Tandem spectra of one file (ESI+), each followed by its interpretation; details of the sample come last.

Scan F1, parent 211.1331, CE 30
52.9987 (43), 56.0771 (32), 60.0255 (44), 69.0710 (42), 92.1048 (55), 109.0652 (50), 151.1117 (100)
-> The ion is C12H19O3+. Confidence 0.98. tR 6 s.
Chance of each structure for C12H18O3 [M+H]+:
- Jasmonic acid, CCC=CCC1C(=O)CCC1CC(=O)O, p=0.35
- other, p=0.65
Peaks:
- 151.1117: C10H15O+
- 109.0652: C7H9O+
- 69.0710: C5H9+

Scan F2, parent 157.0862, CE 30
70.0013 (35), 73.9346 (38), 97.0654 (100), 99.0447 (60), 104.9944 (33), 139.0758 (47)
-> The ion is C8H13O3+. Confidence 0.97. tR 7 s.
Peaks:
- 139.0758: C8H11O2+
- 99.0447: C5H7O2+
- 97.0654: C6H9O+

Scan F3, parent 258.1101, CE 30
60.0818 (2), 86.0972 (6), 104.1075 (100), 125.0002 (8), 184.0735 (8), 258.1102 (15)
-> Putatively Glycero-3-phosphocholine (C8H21NO6P, [M]+): C[N+](C)(C)CCOP(=O)(O)OCC(O)CO. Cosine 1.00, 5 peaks. tR 12 s.
Peaks:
- 258.1102: precursor
- 184.0735: C5H15NO4P+
- 125.0002: C2H6O4P+
- 104.1075: C5H14NO+
- 86.0972: C5H12N+
- 60.0818: C3H10N+

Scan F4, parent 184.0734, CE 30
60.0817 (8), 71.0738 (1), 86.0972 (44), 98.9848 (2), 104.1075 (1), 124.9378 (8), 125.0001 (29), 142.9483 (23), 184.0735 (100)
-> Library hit: Phosphocholine; C5H15NO4P; [M]+; C[N+](C)(C)CCOP(=O)(O)O. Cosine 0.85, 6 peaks. tR 12 s.
Peaks:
- 184.0735: precursor
- 125.0001: C2H6O4P+
- 104.1075: C5H14NO+ choline
- 98.9848: H4O4P+
- 86.0972: C5H12N+
- 60.0817: C3H10N+ protonated trimethylamine

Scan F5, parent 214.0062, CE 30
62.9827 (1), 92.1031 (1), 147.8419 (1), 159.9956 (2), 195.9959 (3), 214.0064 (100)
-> No annotation. tR 13 s.

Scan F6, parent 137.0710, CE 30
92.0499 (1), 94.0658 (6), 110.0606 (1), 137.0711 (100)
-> The ion is C7H9N2O+. Confidence 1.00. tR 13 s.
Peaks:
- 137.0711: precursor
- 110.0606: C6H8NO+
- 94.0658: C6H8N+
- 92.0499: C6H6N+

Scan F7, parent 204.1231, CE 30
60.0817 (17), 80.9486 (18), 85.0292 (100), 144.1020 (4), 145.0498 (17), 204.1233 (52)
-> The ion is C9H18NO4+. Confidence 1.00. tR 13 s.
Peaks:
- 204.1233: precursor
- 145.0498: C6H9O4+
- 85.0292: C4H5O2+
- 60.0817: C3H10N+

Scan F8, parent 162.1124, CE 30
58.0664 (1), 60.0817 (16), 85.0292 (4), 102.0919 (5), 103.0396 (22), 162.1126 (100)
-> The ion is C7H16NO3+. Confidence 1.00. tR 13 s.
Peaks:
- 162.1126: precursor
- 103.0396: C4H7O3+
- 102.0919: C5H12NO+
- 85.0292: C4H5O2+
- 60.0817: C3H10N+

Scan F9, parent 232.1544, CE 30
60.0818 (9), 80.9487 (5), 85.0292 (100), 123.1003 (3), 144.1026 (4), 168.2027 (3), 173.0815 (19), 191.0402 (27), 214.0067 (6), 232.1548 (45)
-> CAR 4:0, C11H21NO4, [M+H]+; acylcarnitine by its class-specific fragments. tR 14 s.
Peaks:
- 232.1548: precursor
- 173.0815: C8H13O4+
- 85.0292: C4H5O2+
- 60.0818: C3H10N+

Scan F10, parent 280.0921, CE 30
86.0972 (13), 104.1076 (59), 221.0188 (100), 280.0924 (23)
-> [M+Na]+ of C8H20NO6P: Glycero-3-phosphocholine, C[N+](C)(C)CCOP(=O)([O-])OCC(O)CO. Confidence 0.98. tR 16 s.
Chance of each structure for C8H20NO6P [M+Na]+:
- Glycero-3-phosphocholine, C[N+](C)(C)CCOP(=O)([O-])OCC(O)CO, p=0.98
- other, p=0.02
Peaks:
- 280.0924: precursor
- 221.0188: C5H11NaO6P+ (*CCOP(=O)([O-])OCC(O)CO)
- 104.1076: C5H14NO+ choline
- 86.0972: C5H12N+

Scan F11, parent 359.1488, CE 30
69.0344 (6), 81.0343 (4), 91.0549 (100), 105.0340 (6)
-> Likely formula C20H22O6 ([M+H]+, ion C20H23O6+). Confidence 0.87. tR 18 s.
Chance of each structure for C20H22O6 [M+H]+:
- OCC(O)C1OC(c2ccccc2)OC2COC(c3ccccc3)OC21, p=0.30
- OC1COC(c2ccccc2)OC2COC(c3ccccc3)OC2C1O, p=0.04
- OCC1OC(c2ccccc2)OC2C(CO)OC(c3ccccc3)OC12, p=0.03
- OCC1OC(c2ccccc2)OC1C1OC(c2ccccc2)OC1CO, p=0.03
- OCC1OC(c2ccccc2)OC(C2COC(c3ccccc3)O2)C1O, p=0.03
- other, p=0.57
Peaks:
- 105.0340: C7H5O+
- 91.0549: C7H7+
- 81.0343: C5H5O+
- 69.0344: C4H5O+

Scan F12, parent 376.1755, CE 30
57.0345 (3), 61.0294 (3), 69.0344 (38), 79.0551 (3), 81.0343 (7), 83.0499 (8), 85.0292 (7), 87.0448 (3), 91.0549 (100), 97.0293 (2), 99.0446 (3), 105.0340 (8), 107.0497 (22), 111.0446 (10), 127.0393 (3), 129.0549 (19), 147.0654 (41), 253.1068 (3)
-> Likely formula C20H22O6 ([M+NH4]+, ion C20H26NO6+). Confidence 1.00. tR 18 s.
Chance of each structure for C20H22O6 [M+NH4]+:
- OCC(O)C1OC(c2ccccc2)OC2COC(c3ccccc3)OC21, p=0.15
- OCC1OC(c2ccccc2)OC2C(CO)OC(c3ccccc3)OC12, p=0.09
- OCC1OC(c2ccccc2)OCC(O)C2OC(c3ccccc3)OC12, p=0.06
- OC1COC(c2ccccc2)OCC2OC(c3ccccc3)OC2C1O, p=0.05
- OC1COC(c2ccccc2)OC(C2COC(c3ccccc3)O2)C1O, p=0.05
- other, p=0.60
Peaks:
- 147.0654: C6H11O4+
- 129.0549: C6H9O3+
- 111.0446: C6H7O2+
- 107.0497: C7H7O+
- 105.0340: C7H5O+
- 91.0549: C7H7+
- 85.0292: C4H5O2+
- 83.0499: C5H7O+
- 81.0343: C5H5O+
- 69.0344: C4H5O+

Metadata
Species: Homo sapiens
Mass spectrometer: Thermo Q Exactive Orbitrap
Material: melanoma cells
Extract: methanol
Strain: A375
Method: positive ion mode, C18 reversed phase
Sample: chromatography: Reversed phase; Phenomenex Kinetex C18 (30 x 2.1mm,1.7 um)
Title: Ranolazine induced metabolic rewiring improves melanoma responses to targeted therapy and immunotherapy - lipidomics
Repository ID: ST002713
